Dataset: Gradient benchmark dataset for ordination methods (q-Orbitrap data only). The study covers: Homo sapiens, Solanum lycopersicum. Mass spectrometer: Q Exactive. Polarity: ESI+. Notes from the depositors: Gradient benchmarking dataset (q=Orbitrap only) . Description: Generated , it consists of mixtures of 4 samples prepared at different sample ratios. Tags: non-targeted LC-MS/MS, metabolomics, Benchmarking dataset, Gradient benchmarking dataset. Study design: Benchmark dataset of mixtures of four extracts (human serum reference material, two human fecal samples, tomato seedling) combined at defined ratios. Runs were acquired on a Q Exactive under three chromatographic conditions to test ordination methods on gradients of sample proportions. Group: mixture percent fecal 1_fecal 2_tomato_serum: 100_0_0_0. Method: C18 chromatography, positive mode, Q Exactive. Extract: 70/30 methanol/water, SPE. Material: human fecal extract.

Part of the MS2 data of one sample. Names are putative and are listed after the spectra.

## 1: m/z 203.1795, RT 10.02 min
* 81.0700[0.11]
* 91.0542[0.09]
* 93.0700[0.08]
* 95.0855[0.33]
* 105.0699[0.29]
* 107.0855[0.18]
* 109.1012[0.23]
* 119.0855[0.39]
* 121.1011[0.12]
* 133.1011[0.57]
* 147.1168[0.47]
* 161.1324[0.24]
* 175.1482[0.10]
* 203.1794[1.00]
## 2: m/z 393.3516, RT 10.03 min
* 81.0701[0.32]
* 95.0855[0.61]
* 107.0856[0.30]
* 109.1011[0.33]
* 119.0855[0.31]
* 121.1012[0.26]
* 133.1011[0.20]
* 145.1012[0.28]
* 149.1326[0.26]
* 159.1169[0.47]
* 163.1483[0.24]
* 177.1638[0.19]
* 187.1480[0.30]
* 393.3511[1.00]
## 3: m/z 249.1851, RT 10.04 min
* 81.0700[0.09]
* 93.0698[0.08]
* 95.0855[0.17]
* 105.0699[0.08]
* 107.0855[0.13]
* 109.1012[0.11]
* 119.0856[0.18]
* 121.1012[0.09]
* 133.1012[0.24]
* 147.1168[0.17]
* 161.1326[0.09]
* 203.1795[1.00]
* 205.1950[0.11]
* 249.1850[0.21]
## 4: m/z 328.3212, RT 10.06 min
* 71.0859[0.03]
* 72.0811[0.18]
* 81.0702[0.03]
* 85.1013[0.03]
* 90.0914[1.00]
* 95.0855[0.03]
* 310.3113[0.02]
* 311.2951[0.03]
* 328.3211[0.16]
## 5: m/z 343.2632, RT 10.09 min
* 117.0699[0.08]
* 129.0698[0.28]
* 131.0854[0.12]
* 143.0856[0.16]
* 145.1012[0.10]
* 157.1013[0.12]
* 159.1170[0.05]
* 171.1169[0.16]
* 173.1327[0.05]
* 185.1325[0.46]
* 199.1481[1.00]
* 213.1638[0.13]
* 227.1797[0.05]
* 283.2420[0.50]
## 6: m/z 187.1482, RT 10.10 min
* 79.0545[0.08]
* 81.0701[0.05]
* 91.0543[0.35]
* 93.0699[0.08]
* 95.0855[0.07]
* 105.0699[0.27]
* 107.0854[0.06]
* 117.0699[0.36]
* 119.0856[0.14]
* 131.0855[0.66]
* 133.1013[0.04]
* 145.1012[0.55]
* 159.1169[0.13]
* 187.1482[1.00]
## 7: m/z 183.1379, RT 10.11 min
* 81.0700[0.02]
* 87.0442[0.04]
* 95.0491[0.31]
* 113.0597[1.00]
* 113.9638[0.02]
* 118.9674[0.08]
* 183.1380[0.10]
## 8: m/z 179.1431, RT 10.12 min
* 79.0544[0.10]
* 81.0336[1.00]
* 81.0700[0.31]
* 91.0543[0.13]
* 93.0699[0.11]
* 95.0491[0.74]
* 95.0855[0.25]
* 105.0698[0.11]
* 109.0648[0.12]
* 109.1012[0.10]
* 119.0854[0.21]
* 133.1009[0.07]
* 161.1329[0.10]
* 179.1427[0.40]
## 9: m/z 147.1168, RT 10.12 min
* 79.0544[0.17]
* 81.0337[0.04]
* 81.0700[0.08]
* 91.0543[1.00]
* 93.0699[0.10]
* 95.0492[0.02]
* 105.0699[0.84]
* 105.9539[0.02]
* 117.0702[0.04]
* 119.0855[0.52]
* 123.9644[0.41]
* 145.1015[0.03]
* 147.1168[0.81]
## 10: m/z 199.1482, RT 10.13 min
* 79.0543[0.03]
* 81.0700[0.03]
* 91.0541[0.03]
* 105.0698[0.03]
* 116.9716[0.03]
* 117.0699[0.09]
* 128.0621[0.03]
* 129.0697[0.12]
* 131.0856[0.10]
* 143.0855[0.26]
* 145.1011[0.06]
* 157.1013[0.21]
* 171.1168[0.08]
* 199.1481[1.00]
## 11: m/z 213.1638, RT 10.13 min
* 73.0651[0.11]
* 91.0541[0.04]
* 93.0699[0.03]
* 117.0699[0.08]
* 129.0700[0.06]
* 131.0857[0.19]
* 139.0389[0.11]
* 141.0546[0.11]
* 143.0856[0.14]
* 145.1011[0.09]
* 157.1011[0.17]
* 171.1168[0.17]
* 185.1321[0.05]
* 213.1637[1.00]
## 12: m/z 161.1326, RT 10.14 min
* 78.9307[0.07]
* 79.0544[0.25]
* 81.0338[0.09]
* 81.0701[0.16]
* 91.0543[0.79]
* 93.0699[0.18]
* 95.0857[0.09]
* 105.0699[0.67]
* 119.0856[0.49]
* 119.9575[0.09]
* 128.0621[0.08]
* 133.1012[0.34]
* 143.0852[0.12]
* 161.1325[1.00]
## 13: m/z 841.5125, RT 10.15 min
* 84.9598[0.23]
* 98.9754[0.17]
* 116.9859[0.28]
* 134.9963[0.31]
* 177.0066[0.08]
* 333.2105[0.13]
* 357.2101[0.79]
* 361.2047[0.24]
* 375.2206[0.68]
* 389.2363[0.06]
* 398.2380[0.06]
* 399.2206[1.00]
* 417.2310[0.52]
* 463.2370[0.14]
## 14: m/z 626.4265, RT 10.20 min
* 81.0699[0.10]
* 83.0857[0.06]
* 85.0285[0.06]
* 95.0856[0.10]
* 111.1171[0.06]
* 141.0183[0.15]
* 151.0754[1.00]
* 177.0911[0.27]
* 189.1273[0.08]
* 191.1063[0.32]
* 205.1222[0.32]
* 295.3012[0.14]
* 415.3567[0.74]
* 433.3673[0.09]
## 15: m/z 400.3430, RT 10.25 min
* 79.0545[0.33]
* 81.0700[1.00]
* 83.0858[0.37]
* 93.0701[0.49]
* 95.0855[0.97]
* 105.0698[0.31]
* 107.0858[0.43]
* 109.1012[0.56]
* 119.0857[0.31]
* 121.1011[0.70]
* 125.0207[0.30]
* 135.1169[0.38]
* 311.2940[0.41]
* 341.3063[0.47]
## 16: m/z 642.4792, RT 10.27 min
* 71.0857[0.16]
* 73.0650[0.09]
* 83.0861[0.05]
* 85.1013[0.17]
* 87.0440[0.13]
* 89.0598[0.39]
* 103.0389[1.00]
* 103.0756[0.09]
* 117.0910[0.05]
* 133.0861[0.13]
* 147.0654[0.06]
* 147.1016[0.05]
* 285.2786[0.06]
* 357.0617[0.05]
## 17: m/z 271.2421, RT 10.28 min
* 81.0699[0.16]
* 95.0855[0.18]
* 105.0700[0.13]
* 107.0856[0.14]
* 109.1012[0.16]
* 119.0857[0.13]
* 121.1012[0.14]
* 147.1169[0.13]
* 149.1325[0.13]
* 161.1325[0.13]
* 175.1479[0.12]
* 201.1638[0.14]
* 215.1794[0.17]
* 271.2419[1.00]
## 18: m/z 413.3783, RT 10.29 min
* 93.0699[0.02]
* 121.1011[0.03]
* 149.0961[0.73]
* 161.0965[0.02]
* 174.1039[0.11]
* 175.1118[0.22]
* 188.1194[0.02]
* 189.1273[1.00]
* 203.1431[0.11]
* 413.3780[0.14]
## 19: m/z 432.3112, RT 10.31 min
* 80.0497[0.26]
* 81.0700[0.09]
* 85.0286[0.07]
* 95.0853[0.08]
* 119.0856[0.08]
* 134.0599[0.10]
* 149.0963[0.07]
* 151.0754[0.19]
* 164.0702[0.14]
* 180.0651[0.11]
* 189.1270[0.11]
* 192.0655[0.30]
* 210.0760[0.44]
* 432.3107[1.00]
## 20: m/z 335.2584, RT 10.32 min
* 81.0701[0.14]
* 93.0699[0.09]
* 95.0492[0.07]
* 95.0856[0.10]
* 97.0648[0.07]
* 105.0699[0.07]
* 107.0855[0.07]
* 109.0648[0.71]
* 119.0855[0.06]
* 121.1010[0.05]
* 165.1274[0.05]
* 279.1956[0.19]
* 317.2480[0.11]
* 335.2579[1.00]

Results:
1 (203.1795): Composition C15H23+; not identified further.
Fragment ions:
- 81.0700 C6H9+
- 91.0542 C7H7+
- 93.0700 C7H9+
- 95.0855 C7H11+
- 105.0699 C8H9+
- 107.0855 C8H11+
- 109.1012 C8H13+
- 119.0855 C9H11+
- 147.1168 C11H15+
- 161.1324 C12H17+
- 175.1482 C13H19+
- 203.1794 C15H23+ precursor
2 (393.3516): Best ion formula, uncertain: C29H45+.
Fragment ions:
- 81.0701 C6H9+
- 95.0855 C7H11+
- 107.0856 C8H11+
- 109.1011 C8H13+
- 119.0855 C9H11+
- 145.1012 C11H13+
- 149.1326 C11H17+
- 159.1169 C12H15+
- 163.1483 C12H19+
- 177.1638 C13H21+
- 187.1480 C14H19+
- 393.3511 C29H45+ precursor
3 (249.1851): Composition C16H25O2+; not identified further.
Fragment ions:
- 81.0700 C6H9+
- 93.0698 C7H9+
- 95.0855 C7H11+
- 105.0699 C8H9+
- 107.0855 C8H11+
- 109.1012 C8H13+
- 119.0856 C9H11+
- 147.1168 C11H15+
- 161.1326 C12H17+
- 203.1795 C15H23+
- 205.1950 C15H25+
- 249.1850 C16H25O2+ precursor
4 (328.3212): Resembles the [M+H]+ spectrum of Palmitoylethanolamide (CCCCCCCCCCCCCCCC(=O)NCCO, m/z 300.2897); the precursor differs by +C2H4. That gives C20H41NO2 ([M+H]+). Probably C2H4 more (chain two carbons longer, or two methyls); the site is not known.
Fragment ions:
- 71.0859 C5H11+
- 72.0811 C4H10N+
- 81.0702 C6H9+
- 85.1013 C6H13+
- 90.0914 C4H12NO+
- 95.0855 C7H11+
- 310.3113 C20H40NO+
- 311.2951 C20H39O2+
- 328.3211 C20H42NO2+ precursor
5 (343.2632): Composition C23H35O2+; not identified further.
Fragment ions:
- 117.0699 C9H9+
- 129.0698 C10H9+
- 131.0854 C10H11+
- 143.0856 C11H11+
- 145.1012 C11H13+
- 157.1013 C12H13+
- 159.1170 C12H15+
- 171.1169 C13H15+
- 173.1327 C13H17+
- 185.1325 C14H17+
- 199.1481 C15H19+
- 213.1638 C16H21+
- 227.1797 C17H23+
- 283.2420 C21H31+
6 (187.1482): Composition C14H19+; not identified further.
Fragment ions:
- 79.0545 C6H7+
- 81.0701 C6H9+
- 91.0543 C7H7+
- 93.0699 C7H9+
- 95.0855 C7H11+
- 105.0699 C8H9+
- 107.0854 C8H11+
- 117.0699 C9H9+
- 119.0856 C9H11+
- 131.0855 C10H11+
- 145.1012 C11H13+
- 159.1169 C12H15+
- 187.1482 C14H19+ precursor
7 (183.1379): Composition C11H19O2+; not identified further.
Fragment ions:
- 95.0491 C6H7O+
- 113.0597 C6H9O2+
- 183.1380 C11H19O2+ precursor
8 (179.1431): Composition C12H19O+; not identified further.
Fragment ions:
- 79.0544 C6H7+
- 81.0336 C5H5O+
- 81.0700 C6H9+
- 91.0543 C7H7+
- 93.0699 C7H9+
- 95.0491 C6H7O+
- 95.0855 C7H11+
- 105.0698 C8H9+
- 109.0648 C7H9O+
- 109.1012 C8H13+
- 119.0854 C9H11+
- 161.1329 C12H17+
- 179.1427 C12H19O+ precursor
9 (147.1168): Composition C11H15+; not identified further.
Fragment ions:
- 79.0544 C6H7+
- 81.0700 C6H9+
- 91.0543 C7H7+
- 93.0699 C7H9+
- 105.0699 C8H9+
- 119.0855 C9H11+
- 147.1168 C11H15+ precursor
10 (199.1482): Composition C15H19+; not identified further. May be an in-source fragment of 5.
Fragment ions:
- 79.0543 C6H7+
- 81.0700 C6H9+
- 91.0541 C7H7+
- 105.0698 C8H9+
- 117.0699 C9H9+
- 128.0621 C10H8+•
- 129.0697 C10H9+
- 131.0856 C10H11+
- 143.0855 C11H11+
- 145.1011 C11H13+
- 157.1013 C12H13+
- 171.1168 C13H15+
- 199.1481 C15H19+ precursor
11 (213.1638): Composition C16H21+; not identified further.
Fragment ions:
- 91.0541 C7H7+
- 93.0699 C7H9+
- 117.0699 C9H9+
- 129.0700 C10H9+
- 131.0857 C10H11+
- 143.0856 C11H11+
- 145.1011 C11H13+
- 157.1011 C12H13+
- 171.1168 C13H15+
- 185.1321 C14H17+
- 213.1637 C16H21+ precursor
12 (161.1326): Composition C12H17+; not identified further.
Fragment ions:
- 79.0544 C6H7+
- 81.0701 C6H9+
- 91.0543 C7H7+
- 93.0699 C7H9+
- 95.0857 C7H11+
- 105.0699 C8H9+
- 119.0856 C9H11+
- 161.1325 C12H17+ precursor
13 (841.5125): No annotation.
14 (626.4265): Likely formula C34H56O9 ([M+NH4]+, ion C34H60NO9+). Class: Prenol lipids.
Fragment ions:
- 81.0699 C6H9+
- 83.0857 C6H11+
- 85.0285 C4H5O2+
- 95.0856 C7H11+
- 111.1171 C8H15+
- 141.0183 C6H5O4+
- 151.0754 C9H11O2+
- 177.0911 C11H13O2+
- 189.1273 C13H17O+
- 191.1063 C12H15O2+
- 205.1222 C13H17O2+
- 415.3567 C28H47O2+
- 433.3673 C28H49O3+
15 (400.3430): Likely formula C23H42O4 ([M+NH4]+, ion C23H46NO4+).
Fragment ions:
- 79.0545 C6H7+
- 81.0700 C6H9+
- 83.0858 C6H11+
- 93.0701 C7H9+
- 95.0855 C7H11+
- 105.0698 C8H9+
- 107.0858 C8H11+
- 109.1012 C8H13+
- 119.0857 C9H11+
- 311.2940 C20H39O2+
16 (642.4792): Likely formula C32H64O11 ([M+NH4]+, ion C32H68NO11+).
Fragment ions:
- 71.0857 C5H11+
- 73.0650 C4H9O+
- 83.0861 C6H11+
- 85.1013 C6H13+
- 87.0440 C4H7O2+
- 89.0598 C4H9O2+
- 103.0389 C4H7O3+
- 103.0756 C5H11O2+
- 117.0910 C6H13O2+
- 147.0654 C6H11O4+
- 147.1016 C7H15O3+
- 285.2786 C18H37O2+
Structure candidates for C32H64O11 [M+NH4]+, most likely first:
- CCCCCCCCCCCCCCOCCOCCOCCOCCOCCOCCOCCOCCOCC(=O)O: 0.30
- CCCCCCCCCCOCCOCCOCCOCCOCCOCCOCCOCCOCC(=O)OC(C)(C)C: 0.06
- something else: 0.64
17 (271.2421): Composition C20H31+; not identified further.
Fragment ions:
- 81.0699 C6H9+
- 95.0855 C7H11+
- 105.0700 C8H9+
- 107.0856 C8H11+
- 109.1012 C8H13+
- 119.0857 C9H11+
- 147.1169 C11H15+
- 149.1325 C11H17+
- 161.1325 C12H17+
- 175.1479 C13H19+
- 201.1638 C15H21+
- 215.1794 C16H23+
- 271.2419 C20H31+ precursor
18 (413.3783): Composition C29H49O+; not identified further. Class: Prenol lipids.
Fragment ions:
- 149.0961 C10H13O+
- 174.1039 C12H14O+•
- 175.1118 C12H15O+
- 189.1273 C13H17O+
- 203.1431 C14H19O+
- 413.3780 C29H49O+ precursor
19 (432.3112): Composition C26H42NO4+; not identified further.
Fragment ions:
- 80.0497 C5H6N+
- 81.0700 C6H9+
- 85.0286 C4H5O2+
- 95.0853 C7H11+
- 119.0856 C9H11+
- 134.0599 C8H8NO+
- 149.0963 C10H13O+
- 151.0754 C9H11O2+
- 164.0702 C9H10NO2+
- 180.0651 C9H10NO3+
- 189.1270 C13H17O+
- 192.0655 C10H10NO3+
- 210.0760 C10H12NO4+
- 432.3107 C26H42NO4+ precursor
20 (335.2584): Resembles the [M+H]+ spectrum of FA 18:3 methyl ester (m/z 293.2475); the precursor differs by +C2H2O. Formula C21H34O3, [M+H]+. The scaffold is a hypothesis.
Fragment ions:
- 81.0701 C6H9+
- 93.0699 C7H9+
- 95.0492 C6H7O+
- 95.0856 C7H11+
- 97.0648 C6H9O+
- 105.0699 C8H9+
- 107.0855 C8H11+
- 109.0648 C7H9O+
- 119.0855 C9H11+
- 165.1274 C11H17O+
- 335.2579 C21H35O3+ precursor
